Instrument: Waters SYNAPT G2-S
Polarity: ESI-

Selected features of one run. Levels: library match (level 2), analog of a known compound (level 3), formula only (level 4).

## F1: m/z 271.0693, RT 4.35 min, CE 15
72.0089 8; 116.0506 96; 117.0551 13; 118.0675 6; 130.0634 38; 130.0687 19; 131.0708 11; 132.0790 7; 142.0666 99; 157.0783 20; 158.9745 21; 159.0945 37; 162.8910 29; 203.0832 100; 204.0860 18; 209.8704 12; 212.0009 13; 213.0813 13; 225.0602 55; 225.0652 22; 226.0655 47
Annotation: Composition C12H12N2NaO4-; not identified further. Another ion of the same compound would help confirm this. Estimated probability 0.98.
Peak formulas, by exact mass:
225.0652: C11H10N2NaO2- (CH2O2 lost)
203.0832: C11H11N2O2- (CHNaO2 lost)
157.0783: C10H9N2-
142.0666: C10H8N-
130.0634: C7H9NNa-
118.0675: C8H8N-
116.0506: C8H6N-
72.0089: C2H2NO2-

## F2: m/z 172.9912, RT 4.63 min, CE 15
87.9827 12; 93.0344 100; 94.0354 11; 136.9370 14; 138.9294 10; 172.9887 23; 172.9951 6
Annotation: Ion C6H5O4S-, likely [M-H]- of C6H6O4S; structure open. Class: Organic sulfuric acids and derivatives. Estimated probability 0.92.
Chance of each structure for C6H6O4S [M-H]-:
Phenylsulfate, O=S(=O)(O)Oc1ccccc1: 0.32
O-phenolsulfonic acid, O=S(=O)(O)c1ccccc1O: 0.16
m-Phenolsulfonic acid, O=S(=O)(O)c1cccc(O)c1: 0.03
not listed: 0.49
Peak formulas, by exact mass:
93.0344: C6H5O- (SO3 lost)

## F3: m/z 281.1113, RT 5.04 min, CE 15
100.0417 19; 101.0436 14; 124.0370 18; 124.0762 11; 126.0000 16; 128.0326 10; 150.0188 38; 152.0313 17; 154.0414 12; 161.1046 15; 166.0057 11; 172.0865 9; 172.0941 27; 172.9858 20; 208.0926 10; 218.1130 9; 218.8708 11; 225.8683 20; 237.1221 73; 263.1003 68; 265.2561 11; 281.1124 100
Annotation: Composition C11H18N2NaO5-; not identified further. Class: Carboxylic acids and derivatives. Another ion of the same compound would help confirm this. Estimated probability 0.96.
Peak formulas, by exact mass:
281.1124: C11H18N2NaO5- precursor
263.1003: C11H16N2NaO4- (H2O lost)
237.1221: C10H18N2NaO3- (CO2 lost)
150.0188: C7H4NO3-
128.0326: C3H7NNaO3-
124.0762: C7H10NO-
124.0370: C4H7NNaO2-
100.0417: C4H6NO2-

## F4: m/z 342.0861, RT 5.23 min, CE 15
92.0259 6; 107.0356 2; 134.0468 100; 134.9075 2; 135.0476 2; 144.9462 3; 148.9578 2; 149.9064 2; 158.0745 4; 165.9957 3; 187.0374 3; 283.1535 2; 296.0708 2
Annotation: Composition C12H16N5O5S-; not identified further. Estimated probability 1.00.
Peak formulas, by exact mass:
92.0259: C4H2N3-

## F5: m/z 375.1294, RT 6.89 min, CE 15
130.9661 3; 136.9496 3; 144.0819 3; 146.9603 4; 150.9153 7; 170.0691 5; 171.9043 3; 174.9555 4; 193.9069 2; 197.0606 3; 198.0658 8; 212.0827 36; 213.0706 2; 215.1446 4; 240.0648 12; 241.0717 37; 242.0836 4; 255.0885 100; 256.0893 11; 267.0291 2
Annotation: [M-H]- of C17H20N4O6. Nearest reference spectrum Riboflavin, Cc1cc2nc3c(=O)[nH]c(=O)nc-3n(CC(O)C(O)C(O)CO)c2cc1C; the fit is partial, so an isomer is as likely. Class: Pteridines and derivatives.
Peak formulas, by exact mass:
241.0717: C11H13O6-
212.0827: C12H10N3O-

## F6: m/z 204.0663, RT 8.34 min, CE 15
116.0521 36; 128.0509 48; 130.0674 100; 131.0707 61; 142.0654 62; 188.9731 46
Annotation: Composition C11H10NO3-; not identified further. Estimated probability 0.99.
Peak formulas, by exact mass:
142.0654: C10H8N- (CH2O3 lost)
130.0674: C9H8N- (C2H2O3 lost)
128.0509: C9H6N- (C2H4O3 lost)
